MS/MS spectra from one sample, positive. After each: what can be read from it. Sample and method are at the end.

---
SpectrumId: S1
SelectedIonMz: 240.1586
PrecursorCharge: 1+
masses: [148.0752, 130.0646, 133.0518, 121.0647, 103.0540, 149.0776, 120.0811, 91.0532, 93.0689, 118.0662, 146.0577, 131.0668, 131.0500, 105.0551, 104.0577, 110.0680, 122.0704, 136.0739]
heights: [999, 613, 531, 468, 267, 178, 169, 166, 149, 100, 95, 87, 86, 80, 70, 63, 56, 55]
ann: [null, "C9H8N+", null, "C8H9O+", "C8H7+", null, "C8H10N+", "C7H7+ benzyl/tropylium", "C7H9+", null, null, null, null, null, null, null, null, null]
Annotation: [M+H]+, C13H21NO3, CC(C)(C)NCC(O)c1ccc(O)c(CO)c1, Salbutamol [level 2]. Retention 33 s.

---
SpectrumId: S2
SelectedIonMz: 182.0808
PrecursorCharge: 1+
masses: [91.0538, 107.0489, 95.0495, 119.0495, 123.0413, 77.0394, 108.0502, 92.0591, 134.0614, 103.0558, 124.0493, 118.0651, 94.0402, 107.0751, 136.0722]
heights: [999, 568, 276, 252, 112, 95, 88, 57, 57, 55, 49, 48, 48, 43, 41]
ann: ["C7H7+ (C2H5NO3 lost)", "C7H7O+ (C2H5NO2 lost)", "C6H7O+ (C3H5NO2 lost)", "C8H7O+ (CH5NO2 lost)", null, "C6H5+", null, null, null, null, null, "C8H8N+ (CH2O2 + H2O lost)", null, null, null]
Annotation: Composition C9H12NO3+; not identified further. (p = 1.00). Retention 22 s.

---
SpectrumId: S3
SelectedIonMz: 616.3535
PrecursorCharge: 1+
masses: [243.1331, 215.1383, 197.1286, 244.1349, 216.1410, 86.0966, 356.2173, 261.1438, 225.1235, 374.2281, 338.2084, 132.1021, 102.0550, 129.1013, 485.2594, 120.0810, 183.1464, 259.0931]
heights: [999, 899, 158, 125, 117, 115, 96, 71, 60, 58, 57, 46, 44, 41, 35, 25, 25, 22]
ann: ["C11H19N2O4+", "C10H19N2O3+", "C10H17N2O2+", null, null, "C5H12N+", "C17H30N3O5+", "C11H21N2O5+", "C11H17N2O3+", "C17H32N3O6+", null, "C6H14NO2+", "C4H8NO2+", "C6H13N2O+", null, null, null, null]
Annotation: C28H50N5O10+; most likely C28H49N5O10 as [M+H]+. No structure assigned. (p = 0.98). Retention 242 s.

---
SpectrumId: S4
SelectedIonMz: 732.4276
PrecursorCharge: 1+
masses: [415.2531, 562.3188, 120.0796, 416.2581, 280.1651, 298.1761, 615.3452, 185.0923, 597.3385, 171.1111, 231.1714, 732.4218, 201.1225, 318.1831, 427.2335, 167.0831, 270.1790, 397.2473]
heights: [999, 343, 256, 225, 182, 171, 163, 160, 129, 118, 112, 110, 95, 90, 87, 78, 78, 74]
ann: ["C19H35N4O6+", "C23H44N7O9+", "C8H10N+", null, "C14H22N3O3+", null, null, "C8H13N2O3+", null, null, null, "precursor", "C9H17N2O3+", null, "C23H31N4O4+", null, null, "C24H33N2O3+"]
Annotation: C36H58N7O9+; most likely C36H57N7O9 as [M+H]+. No structure assigned. (p = 0.90). Retention 251 s.

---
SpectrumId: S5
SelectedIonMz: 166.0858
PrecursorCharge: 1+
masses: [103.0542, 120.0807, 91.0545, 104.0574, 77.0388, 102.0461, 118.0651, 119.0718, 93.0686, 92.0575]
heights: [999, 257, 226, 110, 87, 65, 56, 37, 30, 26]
ann: ["C8H7+ (CH5NO2 lost)", "C8H10N+ (CH2O2 lost)", "C7H7+ (C2H5NO2 lost)", null, "C6H5+ (C3H7NO2 lost)", null, "C8H8N+ (CH4O2 lost)", null, null, null]
Annotation: Tentative: Phenylalanine (C9H11NO2, [M+H]+), NC(Cc1ccccc1)C(=O)O, or a close isomer. Retention 29 s.

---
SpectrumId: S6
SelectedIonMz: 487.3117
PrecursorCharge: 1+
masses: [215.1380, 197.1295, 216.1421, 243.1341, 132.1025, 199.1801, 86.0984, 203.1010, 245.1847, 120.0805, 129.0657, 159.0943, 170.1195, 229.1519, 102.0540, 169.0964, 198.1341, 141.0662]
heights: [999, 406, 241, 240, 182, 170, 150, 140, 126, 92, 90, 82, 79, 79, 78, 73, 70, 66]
ann: ["C10H19N2O3+", null, null, "C11H19N2O4+", "C6H14NO2+", "C11H23N2O+", null, null, "C12H25N2O3+", "C8H10N+", "C5H9N2O2+", null, null, null, "C4H8NO2+", "C8H13N2O2+", null, "C6H9N2O2+"]
Annotation: C23H43N4O7+; most likely C23H42N4O7 as [M+H]+. No structure assigned. (p = 0.94). Retention 243 s.

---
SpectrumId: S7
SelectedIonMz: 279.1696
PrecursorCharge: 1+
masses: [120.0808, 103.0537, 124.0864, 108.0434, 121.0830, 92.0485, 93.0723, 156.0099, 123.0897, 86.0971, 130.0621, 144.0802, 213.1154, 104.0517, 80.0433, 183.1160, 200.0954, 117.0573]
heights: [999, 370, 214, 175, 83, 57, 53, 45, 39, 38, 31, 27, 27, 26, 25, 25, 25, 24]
ann: ["C8H10N+", "C8H7+", null, "C6H6NO+", null, "C6H6N+", null, null, null, null, null, null, null, null, null, null, null, null]
Annotation: C15H23N2O3+; most likely C15H22N2O3 as [M+H]+. No structure assigned. (p = 0.95). Retention 200 s.

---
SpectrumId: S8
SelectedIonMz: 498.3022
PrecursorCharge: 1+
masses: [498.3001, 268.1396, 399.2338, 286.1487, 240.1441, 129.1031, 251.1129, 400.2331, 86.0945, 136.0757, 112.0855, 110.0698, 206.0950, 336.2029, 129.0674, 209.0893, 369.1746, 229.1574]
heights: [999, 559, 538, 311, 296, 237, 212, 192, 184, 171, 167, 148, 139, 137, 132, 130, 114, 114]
ann: ["precursor", "C11H18N5O3+", "C17H31N6O5+ (C5H9NO lost)", null, null, null, "C11H15N4O3+", "C21H30N5O3+ (CH10N2O3 lost)", null, "C8H10NO+", null, null, "C15H12N+", "C16H26N5O3+", null, null, null, "C16H21O+"]
Annotation: C22H40N7O6+; most likely C22H39N7O6 as [M+H]+. No structure assigned. (p = 0.92). Retention 177 s.
Chance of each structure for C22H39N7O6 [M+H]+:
- CC(C)CC(NC(=O)C(CCCNC(=N)N)NC(=O)C1CCC(=O)N1)C(=O)NC(C(=O)O)C(C)C (in silico): 0.12
- CCC(C)C(NC(=O)C(CCCNC(=N)N)NC(=O)C1CCC(=O)N1)C(=O)NC(C(=O)O)C(C)C (in silico): 0.05
- something else: 0.83

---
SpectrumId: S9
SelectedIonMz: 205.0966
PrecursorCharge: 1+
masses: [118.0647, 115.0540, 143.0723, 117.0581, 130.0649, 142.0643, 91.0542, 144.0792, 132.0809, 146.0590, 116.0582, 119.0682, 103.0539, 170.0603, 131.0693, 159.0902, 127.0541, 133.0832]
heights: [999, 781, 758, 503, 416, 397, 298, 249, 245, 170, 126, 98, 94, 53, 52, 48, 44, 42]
ann: ["C8H8N+ (piece *c1c[nH]c2ccccc12)", "C9H7+ (C2H6N2O2 lost)", "C10H9N+•", null, "C9H8N+ indolylmethyl (quinolinium)", "C10H8N+ (CH5NO2 lost)", "C7H7+", null, "C9H10N+ (piece *Cc1c[nH]c2ccccc12)", "C9H8NO+ (C2H5NO lost)", null, null, "C8H7+", "C11H8NO+ (H2O + NH3 lost)", null, null, "C10H7+ (CH6N2O2 lost)", null]
Annotation: Neutral formula C11H12N2O2 ([M+H]+); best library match Tryptophan, SMILES NC(Cc1c[nH]c2ccccc12)C(=O)O. Retention 34 s.

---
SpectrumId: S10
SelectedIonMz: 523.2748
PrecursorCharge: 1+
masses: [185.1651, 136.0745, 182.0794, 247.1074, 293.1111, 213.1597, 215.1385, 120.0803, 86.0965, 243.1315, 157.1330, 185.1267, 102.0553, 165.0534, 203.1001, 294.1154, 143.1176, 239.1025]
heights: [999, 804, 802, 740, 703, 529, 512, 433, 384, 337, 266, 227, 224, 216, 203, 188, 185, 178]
ann: ["C10H21N2O+", "C8H10NO+", "C7H10N4O2+•", "C13H15N2O3+", null, "C11H21N2O2+", "C10H19N2O3+", "C8H10N+", "C5H12N+", null, "C8H17N2O+", null, "C4H8NO2+", "C9H9O3+", null, null, "C7H15N2O+", "C11H15N2O4+"]
Annotation: C25H39N4O8+; most likely C25H38N4O8 as [M+H]+. No structure assigned. (p = 0.94). Retention 201 s.

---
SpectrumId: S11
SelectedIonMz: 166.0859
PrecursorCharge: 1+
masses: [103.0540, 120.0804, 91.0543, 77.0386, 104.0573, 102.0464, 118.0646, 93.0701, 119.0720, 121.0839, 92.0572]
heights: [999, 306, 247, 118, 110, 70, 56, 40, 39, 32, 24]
ann: ["C8H7+ (CH5NO2 lost)", "C8H10N+ phenylalanine immonium", "C7H7+ benzyl/tropylium", "C6H5+ phenyl", null, null, "C8H8N+ (CH4O2 lost)", "C7H9+ (piece *Cc1ccccc1)", null, null, null]
Annotation: C9H11NO2, seen as [M+H]+. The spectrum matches Phenylalanine, NC(Cc1ccccc1)C(=O)O (MSI level 2). Retention 32 s.

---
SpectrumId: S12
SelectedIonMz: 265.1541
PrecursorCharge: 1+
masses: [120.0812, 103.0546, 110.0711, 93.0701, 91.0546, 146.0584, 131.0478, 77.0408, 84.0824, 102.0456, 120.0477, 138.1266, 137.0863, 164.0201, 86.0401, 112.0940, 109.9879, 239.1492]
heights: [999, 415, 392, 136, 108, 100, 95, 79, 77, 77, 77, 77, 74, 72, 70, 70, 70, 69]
ann: ["C8H10N+", "C8H7+", null, "C7H9+", "C7H7+", null, null, null, null, null, null, "C9H16N+", null, null, null, null, "C4NO3+", null]
Annotation: C14H21N2O3+; most likely C14H20N2O3 as [M+H]+. No structure assigned. (p = 0.92). Retention 184 s.

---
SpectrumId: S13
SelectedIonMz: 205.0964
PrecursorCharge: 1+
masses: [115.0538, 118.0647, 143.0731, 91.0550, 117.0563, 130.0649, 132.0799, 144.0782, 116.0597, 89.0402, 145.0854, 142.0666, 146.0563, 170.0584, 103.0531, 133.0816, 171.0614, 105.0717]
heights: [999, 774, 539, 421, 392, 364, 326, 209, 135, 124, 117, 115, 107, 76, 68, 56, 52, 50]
ann: ["C9H7+ (C2H6N2O2 lost)", "C8H8N+ (piece *c1c[nH]c2ccccc12)", "C10H9N+•", "C7H7+", "C8H7N+•", "C9H8N+ indolylmethyl (quinolinium)", "C9H10N+ (piece *Cc1c[nH]c2ccccc12)", null, null, null, null, null, null, null, "C8H7+", null, null, null]
Annotation: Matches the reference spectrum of Tryptophan. Formula C11H12N2O2, ion [M+H]+, structure NC(Cc1c[nH]c2ccccc12)C(=O)O. Retention 156 s.

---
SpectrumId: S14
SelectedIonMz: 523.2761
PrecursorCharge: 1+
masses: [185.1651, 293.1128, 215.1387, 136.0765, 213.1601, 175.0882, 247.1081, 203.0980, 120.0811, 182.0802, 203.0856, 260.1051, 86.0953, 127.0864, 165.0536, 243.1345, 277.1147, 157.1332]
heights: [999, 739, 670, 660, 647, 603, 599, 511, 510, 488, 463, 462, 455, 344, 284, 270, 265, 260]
ann: ["C10H21N2O+", "C14H17N2O5+", "C10H19N2O3+", null, "C11H21N2O2+", null, "C13H15N2O3+", null, "C8H10N+", "C9H12NO3+", "C16H11+", "C16H12N4+•", "C5H12N+", "C6H11N2O+", "C9H9O3+", null, null, "C8H17N2O+"]
Annotation: C25H39N4O8+; most likely C25H38N4O8 as [M+H]+. No structure assigned. Likely class: Polypeptides. (p = 0.91). Retention 196 s.

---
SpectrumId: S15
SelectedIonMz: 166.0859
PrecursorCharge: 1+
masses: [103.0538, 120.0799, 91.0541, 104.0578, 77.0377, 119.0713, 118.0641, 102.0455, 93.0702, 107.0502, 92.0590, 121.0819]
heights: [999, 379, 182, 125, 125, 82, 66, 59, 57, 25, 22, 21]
ann: ["C8H7+ (CH5NO2 lost)", "C8H10N+ (CH2O2 lost)", "C7H7+ (C2H5NO2 lost)", null, "C6H5+ (C3H7NO2 lost)", null, "C8H8N+ (CH4O2 lost)", null, "C7H9+ (C2H3NO2 lost)", null, null, null]
Annotation: Tentative: Phenylalanine (C9H11NO2, [M+H]+), NC(Cc1ccccc1)C(=O)O, or a close isomer. Retention 25 s.

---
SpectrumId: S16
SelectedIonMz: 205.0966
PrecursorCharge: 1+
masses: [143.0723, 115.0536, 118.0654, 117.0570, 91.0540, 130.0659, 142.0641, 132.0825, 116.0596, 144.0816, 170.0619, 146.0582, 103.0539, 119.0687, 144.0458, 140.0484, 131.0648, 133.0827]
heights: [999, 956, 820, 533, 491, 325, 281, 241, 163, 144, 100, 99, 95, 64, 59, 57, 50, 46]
ann: ["C10H9N+•", "C9H7+ (C2H6N2O2 lost)", "C8H8N+ (piece *c1c[nH]c2ccccc12)", "C8H7N+•", "C7H7+", null, "C10H8N+ (CH5NO2 lost)", null, null, null, null, null, "C8H7+", null, null, "C10H6N+ (CH7NO2 lost)", null, null]
Annotation: Tryptophan, C11H12N2O2, [M+H]+, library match (level 2). SMILES NC(Cc1c[nH]c2ccccc12)C(=O)O. Retention 37 s.

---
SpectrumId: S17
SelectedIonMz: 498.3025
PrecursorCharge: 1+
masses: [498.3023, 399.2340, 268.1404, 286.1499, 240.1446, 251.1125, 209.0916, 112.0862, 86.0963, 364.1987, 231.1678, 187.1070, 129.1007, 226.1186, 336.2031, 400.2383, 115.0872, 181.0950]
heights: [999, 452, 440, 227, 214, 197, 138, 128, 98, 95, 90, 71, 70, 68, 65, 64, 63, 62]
ann: ["precursor", "C17H31N6O5+ (C5H9NO lost)", "C11H18N5O3+", "C11H20N5O4+", null, "C11H15N4O3+", "C10H13N2O3+", "C5H10N3+", "C5H12N+", null, null, "C8H15N2O3+", null, "C10H16N3O3+", "C16H26N5O3+", null, "C5H11N2O+", null]
Annotation: C22H40N7O6+; most likely C22H39N7O6 as [M+H]+. No structure assigned. Likely class: Polypeptides. (p = 0.97). Retention 185 s.
Chance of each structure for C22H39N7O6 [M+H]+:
- CC(C)CC(NC(=O)C(CCCNC(=N)N)NC(=O)C1CCC(=O)N1)C(=O)NC(C(=O)O)C(C)C (in silico): 0.12
- CCC(C)C(NC(=O)C(CCCNC(=N)N)NC(=O)C1CCC(=O)N1)C(=O)NC(C(=O)O)C(C)C (in silico): 0.05
- something else: 0.83

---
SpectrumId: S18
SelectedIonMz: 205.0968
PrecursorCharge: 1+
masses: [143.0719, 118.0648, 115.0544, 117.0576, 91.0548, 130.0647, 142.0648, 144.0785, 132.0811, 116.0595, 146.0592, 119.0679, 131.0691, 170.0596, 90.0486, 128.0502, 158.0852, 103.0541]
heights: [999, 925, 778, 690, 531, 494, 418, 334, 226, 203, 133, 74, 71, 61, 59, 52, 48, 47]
ann: ["C10H9N+•", "C8H8N+ (piece *c1c[nH]c2ccccc12)", "C9H7+ (C2H6N2O2 lost)", "C8H7N+•", "C7H7+", "C9H8N+ indolylmethyl (quinolinium)", "C10H8N+ (CH5NO2 lost)", null, "C9H10N+ (piece *Cc1c[nH]c2ccccc12)", null, "C9H8NO+ (C2H5NO lost)", null, null, "C11H8NO+ (H2O + NH3 lost)", null, "C9H6N+ (C2H7NO2 lost)", null, "C8H7+"]
Annotation: Neutral formula C11H12N2O2 ([M+H]+); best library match Tryptophan, SMILES NC(Cc1c[nH]c2ccccc12)C(=O)O. Retention 36 s.

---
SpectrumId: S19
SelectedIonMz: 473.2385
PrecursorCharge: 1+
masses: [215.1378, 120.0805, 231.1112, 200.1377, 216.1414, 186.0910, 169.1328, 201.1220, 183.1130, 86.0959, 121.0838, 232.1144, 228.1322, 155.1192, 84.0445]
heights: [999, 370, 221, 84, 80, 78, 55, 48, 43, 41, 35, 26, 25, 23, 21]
ann: ["C10H19N2O3+", "C8H10N+", null, null, null, "C12H12NO+", "C9H17N2O+", "C9H17N2O3+", "C9H15N2O2+", "C5H12N+", null, null, null, null, null]
Annotation: Composition C24H33N4O6+; not identified further. (p = 0.93). Retention 241 s.

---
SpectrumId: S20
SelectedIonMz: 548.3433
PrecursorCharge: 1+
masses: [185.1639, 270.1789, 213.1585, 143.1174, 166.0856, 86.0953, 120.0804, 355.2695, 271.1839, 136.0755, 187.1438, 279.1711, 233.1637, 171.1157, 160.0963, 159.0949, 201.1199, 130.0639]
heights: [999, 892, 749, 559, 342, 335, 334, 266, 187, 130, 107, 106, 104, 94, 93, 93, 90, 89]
ann: ["C10H21N2O+", null, "C11H21N2O2+", "C7H15N2O+", "C9H12NO2+", "C5H12N+", "C8H10N+", "C18H35N4O3+", null, "C8H10NO+", "C9H19N2O2+", null, "C14H21N2O+", "C13H15+", "C7H14NO3+", null, null, "C9H8N+"]
Annotation: C28H46N5O6+; most likely C28H45N5O6 as [M+H]+. No structure assigned. Likely class: Polypeptides. (p = 0.95). Retention 254 s.

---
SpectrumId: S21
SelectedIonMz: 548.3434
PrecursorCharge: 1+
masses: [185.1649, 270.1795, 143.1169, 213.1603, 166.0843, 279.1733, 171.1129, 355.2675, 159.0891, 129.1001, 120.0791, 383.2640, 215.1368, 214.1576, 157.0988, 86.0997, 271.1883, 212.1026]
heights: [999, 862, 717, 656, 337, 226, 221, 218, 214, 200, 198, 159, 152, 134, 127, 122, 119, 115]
ann: ["C10H21N2O+", null, "C7H15N2O+", null, "C7H10N4O+•", "C20H23O+", "C8H15N2O2+", null, null, null, null, "C19H35N4O4+", null, "C15H20N+", null, null, null, "C9H14N3O3+"]
Annotation: C28H46N5O6+; most likely C28H45N5O6 as [M+H]+. No structure assigned. (p = 0.95). Retention 252 s.

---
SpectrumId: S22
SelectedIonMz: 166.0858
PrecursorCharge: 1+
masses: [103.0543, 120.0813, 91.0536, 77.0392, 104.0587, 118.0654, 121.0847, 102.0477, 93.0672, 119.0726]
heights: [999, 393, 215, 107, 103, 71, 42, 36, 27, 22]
ann: ["C8H7+ (CH5NO2 lost)", "C8H10N+ phenylalanine immonium", "C7H7+ benzyl/tropylium", "C6H5+ phenyl", null, "C8H8N+ (CH4O2 lost)", null, null, null, null]
Annotation: Neutral formula C9H11NO2 ([M+H]+); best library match Phenylalanine, SMILES c1cccc(CC(N)C(=O)O)c1. Retention 23 s.

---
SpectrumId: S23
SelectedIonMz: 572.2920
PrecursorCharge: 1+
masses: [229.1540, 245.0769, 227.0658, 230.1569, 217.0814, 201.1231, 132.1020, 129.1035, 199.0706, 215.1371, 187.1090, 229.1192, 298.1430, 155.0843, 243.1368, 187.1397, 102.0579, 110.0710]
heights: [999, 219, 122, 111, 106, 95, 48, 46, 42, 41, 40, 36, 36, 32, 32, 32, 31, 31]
ann: ["C11H21N2O3+", "C9H13N2O6+", "C9H11N2O5+", null, "C8H13N2O5+", "C9H17N2O3+", "C6H14NO2+", null, "C8H11N2O4+", null, null, null, null, null, null, null, null, null]
Annotation: Composition C25H42N5O10+; not identified further. (p = 0.99). Retention 198 s.

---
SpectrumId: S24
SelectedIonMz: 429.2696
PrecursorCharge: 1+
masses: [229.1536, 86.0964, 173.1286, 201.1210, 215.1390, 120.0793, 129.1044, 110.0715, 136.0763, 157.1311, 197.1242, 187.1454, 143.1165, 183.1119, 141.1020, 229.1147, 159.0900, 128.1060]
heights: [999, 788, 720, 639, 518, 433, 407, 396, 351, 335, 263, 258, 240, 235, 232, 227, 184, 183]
ann: ["C11H21N2O3+", "C5H12N+", "C8H17N2O2+", null, "C10H19N2O3+", null, null, "C5H8N3+", "C8H10NO+", null, "C5H17N4O4+", null, null, "C9H15N2O2+", "C7H13N2O+", "C5H17N4O6+", null, "C7H14NO+"]
Annotation: Composition C20H37N4O6+; not identified further. (p = 0.99). Retention 196 s.

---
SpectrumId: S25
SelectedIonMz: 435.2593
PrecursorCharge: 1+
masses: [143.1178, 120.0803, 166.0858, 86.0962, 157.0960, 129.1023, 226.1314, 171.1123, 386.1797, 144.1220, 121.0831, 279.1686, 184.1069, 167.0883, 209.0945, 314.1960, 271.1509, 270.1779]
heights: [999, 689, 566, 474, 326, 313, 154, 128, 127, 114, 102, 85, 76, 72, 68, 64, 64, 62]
ann: ["C7H15N2O+", "C8H10N+", "C9H12NO2+", "C5H12N+", "C7H13N2O2+", "C6H13N2O+", "C11H18N2O3+•", "C8H15N2O2+", null, null, null, "C15H23N2O3+", "C8H14N3O2+", null, null, "C16H28NO5+", null, null]
Annotation: C22H35N4O5+; most likely C22H34N4O5 as [M+H]+. No structure assigned. (p = 0.97). Retention 238 s.

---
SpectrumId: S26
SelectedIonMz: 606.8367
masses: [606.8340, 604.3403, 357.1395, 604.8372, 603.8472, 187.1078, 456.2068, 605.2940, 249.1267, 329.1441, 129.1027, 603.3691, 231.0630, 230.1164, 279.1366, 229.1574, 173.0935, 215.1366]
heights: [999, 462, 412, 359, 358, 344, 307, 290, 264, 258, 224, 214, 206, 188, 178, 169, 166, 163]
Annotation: Unknown. Retention 180 s.

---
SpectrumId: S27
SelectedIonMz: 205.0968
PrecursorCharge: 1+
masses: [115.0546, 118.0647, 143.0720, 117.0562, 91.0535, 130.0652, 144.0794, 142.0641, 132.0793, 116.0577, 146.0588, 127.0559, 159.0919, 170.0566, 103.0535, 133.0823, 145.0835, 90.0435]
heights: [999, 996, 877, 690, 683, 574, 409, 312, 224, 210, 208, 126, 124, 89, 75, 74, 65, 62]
ann: ["C9H7+ (C2H6N2O2 lost)", "C8H8N+ (piece *c1c[nH]c2ccccc12)", "C10H9N+•", "C8H7N+•", "C7H7+", "C9H8N+ indolylmethyl (quinolinium)", null, "C10H8N+ (CH5NO2 lost)", null, null, "C9H8NO+ (C2H5NO lost)", null, "C10H11N2+ tryptophan immonium", null, "C8H7+", null, null, null]
Annotation: Tryptophan, C11H12N2O2, [M+H]+, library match (level 2). SMILES NC(Cc1c[nH]c2ccccc12)C(=O)O. Retention 157 s.

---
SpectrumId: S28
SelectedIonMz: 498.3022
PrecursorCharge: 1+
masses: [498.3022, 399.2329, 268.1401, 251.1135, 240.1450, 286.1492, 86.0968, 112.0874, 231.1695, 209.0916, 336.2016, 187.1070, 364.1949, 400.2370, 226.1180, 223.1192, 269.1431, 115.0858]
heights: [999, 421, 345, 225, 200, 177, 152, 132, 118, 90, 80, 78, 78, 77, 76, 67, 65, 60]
ann: ["precursor", "C17H31N6O5+ (C5H9NO lost)", "C11H18N5O3+", "C11H15N4O3+", "C10H18N5O2+", "C11H20N5O4+", "C5H12N+", "C5H10N3+", "C11H23N2O3+", "C10H13N2O3+", "C16H26N5O3+", "C8H15N2O3+", null, null, "C10H16N3O3+", "C10H15N4O2+", null, "C5H11N2O+"]
Annotation: C22H40N7O6+; most likely C22H39N7O6 as [M+H]+. No structure assigned. (p = 0.96). Retention 184 s.
Chance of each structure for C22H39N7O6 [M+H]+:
- CC(C)CC(NC(=O)C(CCCNC(=N)N)NC(=O)C1CCC(=O)N1)C(=O)NC(C(=O)O)C(C)C (in silico): 0.12
- CCC(C)C(NC(=O)C(CCCNC(=N)N)NC(=O)C1CCC(=O)N1)C(=O)NC(C(=O)O)C(C)C (in silico): 0.05
- something else: 0.83

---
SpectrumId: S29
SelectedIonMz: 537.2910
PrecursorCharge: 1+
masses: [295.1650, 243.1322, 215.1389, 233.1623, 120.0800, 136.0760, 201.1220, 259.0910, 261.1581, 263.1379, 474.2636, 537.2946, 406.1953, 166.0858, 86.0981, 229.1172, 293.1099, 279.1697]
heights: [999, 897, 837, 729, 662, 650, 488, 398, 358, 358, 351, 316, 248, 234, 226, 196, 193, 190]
ann: ["C15H23N2O4+", null, "C10H19N2O3+", null, "C8H10N+", "C8H10NO+", "C9H17N2O3+", "C10H15N2O6+", "C15H21N2O2+", "C14H19N2O3+", null, "precursor", "C20H28N3O6+", "C9H12NO2+", null, "C10H17N2O4+", null, "C15H23N2O3+"]
Annotation: C26H41N4O8+; most likely C26H40N4O8 as [M+H]+. No structure assigned. (p = 0.90). Retention 226 s.

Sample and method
Organism: Homo sapiens
Acquired on: maXis
Sample: method: Bruker maXis Impact II, C18 reversed-phase LC-MS/MS; clinical group: cystic fibrosis; extract: ethyl acetate and methanol; material: sputum
Title: Longitudinal CF Sputum Samples
Repository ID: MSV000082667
